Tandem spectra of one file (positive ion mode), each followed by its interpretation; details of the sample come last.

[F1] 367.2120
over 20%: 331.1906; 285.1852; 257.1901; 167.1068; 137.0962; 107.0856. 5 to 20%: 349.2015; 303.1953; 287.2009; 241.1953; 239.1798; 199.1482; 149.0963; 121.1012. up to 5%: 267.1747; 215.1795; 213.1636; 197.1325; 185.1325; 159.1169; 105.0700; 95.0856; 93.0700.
Composition C20H31O6+; not identified further. RT = 403 s.
Fragment ions: m/z 349.2015 C20H29O5+ loss of H2O; m/z 331.1906 C20H27O4+ loss of 2 H2O; m/z 303.1953 C19H27O3+ loss of CH2O2 + H2O; m/z 287.2009 C19H27O2+ loss of CH4O4; m/z 285.1852 C19H25O2+ loss of CH6O4; m/z 257.1901 C18H25O+; m/z 241.1953 C18H25+; m/z 239.1798 C18H23+; m/z 199.1482 C15H19+; m/z 167.1068 C10H15O2+; m/z 159.1169 C12H15+; m/z 149.0963 C10H13O+; m/z 137.0962 C9H13O+; m/z 121.1012 C9H13+; m/z 107.0856 C8H11+

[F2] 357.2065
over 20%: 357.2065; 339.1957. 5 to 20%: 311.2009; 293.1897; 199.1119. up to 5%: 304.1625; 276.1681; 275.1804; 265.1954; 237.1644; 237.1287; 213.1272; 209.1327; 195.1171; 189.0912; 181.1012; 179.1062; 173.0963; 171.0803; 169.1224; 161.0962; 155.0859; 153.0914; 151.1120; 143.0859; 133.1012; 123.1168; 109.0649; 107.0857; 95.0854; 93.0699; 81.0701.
Composition C22H29O4+; not identified further. RT = 404 s.
Fragment ions: m/z 357.2065 precursor; m/z 339.1957 C22H27O3+ loss of H2O; m/z 311.2009 C21H27O2+ loss of CH2O2; m/z 293.1897 C21H25O+ loss of CH2O2 + H2O; m/z 275.1804 C21H23+ loss of CH6O4; m/z 265.1954 C20H25+ loss of C2H4O4; m/z 237.1644 C18H21+; m/z 213.1272 C15H17O+; m/z 209.1327 C16H17+; m/z 199.1119 C14H15O+; m/z 189.0912 C12H13O2+; m/z 181.1012 C14H13+; m/z 173.0963 C12H13O+; m/z 171.0803 C12H11O+; m/z 161.0962 C11H13O+; m/z 155.0859 C12H11+; m/z 151.1120 C10H15O+; m/z 143.0859 C11H11+; m/z 107.0857 C8H11+; m/z 95.0854 C7H11+; m/z 93.0699 C7H9+

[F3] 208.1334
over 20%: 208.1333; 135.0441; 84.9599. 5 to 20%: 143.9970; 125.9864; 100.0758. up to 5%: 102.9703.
Composition C12H18NO2+; not identified further. RT = 408 s.
Fragment ions: m/z 208.1333 precursor; m/z 135.0441 C8H7O2+ loss of C4H11N; m/z 100.0758 C5H10NO+

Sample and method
Source given for the study: environmental samples
Mass spectrometer: Q Exactive
Study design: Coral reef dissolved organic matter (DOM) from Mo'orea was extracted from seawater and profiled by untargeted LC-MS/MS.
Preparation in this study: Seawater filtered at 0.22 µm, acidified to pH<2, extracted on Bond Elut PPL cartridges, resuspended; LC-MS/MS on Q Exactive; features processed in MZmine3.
Material: seawater DOM (PPL extract)
Method: Q Exactive LC-MS/MS, PPL extract
Setting: coral reef, Mo'orea
Study: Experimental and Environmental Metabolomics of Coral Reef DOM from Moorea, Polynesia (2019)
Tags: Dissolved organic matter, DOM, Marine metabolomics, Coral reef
